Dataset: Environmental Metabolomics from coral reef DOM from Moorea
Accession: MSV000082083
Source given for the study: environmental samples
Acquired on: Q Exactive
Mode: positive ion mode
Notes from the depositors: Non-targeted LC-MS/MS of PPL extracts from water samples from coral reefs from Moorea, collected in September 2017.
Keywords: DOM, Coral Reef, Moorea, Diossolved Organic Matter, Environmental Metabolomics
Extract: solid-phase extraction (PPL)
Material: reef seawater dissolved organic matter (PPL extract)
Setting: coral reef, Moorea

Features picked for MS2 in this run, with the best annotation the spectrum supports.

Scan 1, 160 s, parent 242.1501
80.0496,44 "C5H6N+ (loss of C6H14N2O3)"
97.0648,38
119.0855,18
136.1120,15
146.0964,17
164.1071,167 "C10H14NO+ (loss of CH6N2O2)"
182.1176,270 "C10H16NO2+ (loss of CH4N2O)"
200.1281,955 "C10H18NO3+ (loss of CH2N2)"
206.1287,20
224.1396,27
242.1499,999 "precursor"
Ion C11H20N3O3+, likely [M+H]+ of C11H19N3O3; structure open.
Possible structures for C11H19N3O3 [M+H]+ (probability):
- 0.12 CC1(O)CC2CNC(=N)NC2(C)C(=O)CC1O
- 0.09 CC12CC3CNC(=N)NC3(C)C(O)(CC1O)O2
- 0.79 not listed

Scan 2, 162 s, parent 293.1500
75.0443,31 "C3H7O2+"
83.0493,17 "C5H7O+"
85.0287,22 "C4H5O2+"
87.0443,17 "C4H7O2+"
99.0441,21 "C5H7O2+ (loss of C10H14N2O2)"
110.0602,21 "C6H8NO+ (loss of C9H13NO3)"
111.0443,19 "C6H7O2+ (loss of C9H14N2O2)"
125.0599,56 "C7H9O2+ (loss of C8H12N2O2)"
136.0757,19 "C8H10NO+ (loss of C7H11NO3)"
139.0753,17 "C8H11O2+ (loss of C7H10N2O2)"
145.1014,18 "C11H13+ (loss of C4H8N2O4)"
152.0706,17 "C8H10NO2+ (loss of C7H11NO2)"
157.0862,227 "C8H13O3+ (loss of C7H8N2O)"
198.0762,17 "C9H12NO4+ (loss of C6H9N)"
216.1232,108 "C10H18NO4+ (loss of C5H3N)"
233.0942,45
247.1107,36
247.1445,154 "C14H19N2O2+ (loss of CH2O2)"
261.1229,34 "C14H17N2O3+ (loss of CH4O)"
275.1031,47
275.1391,167 "C15H19N2O3+ (loss of H2O)"
293.1509,999 "precursor"
The ion is C15H21N2O4+.

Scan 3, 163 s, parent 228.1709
79.0534,11
80.0487,36
81.0690,14
91.0541,13
94.0641,30
96.0797,15
105.0699,15
107.0855,26
125.0962,22
128.0698,10
133.1010,14
150.1279,84 "C10H16N+ (loss of CH6N2O2)"
151.1114,10
154.0857,10
168.1384,299 "C10H18NO+ (loss of CH4N2O)"
168.1751,18
186.1490,935 "C10H20NO2+ (loss of CH2N2)"
210.1131,11
210.1627,34
228.1717,999 "precursor"
Tentative composition C11H22N3O2+.
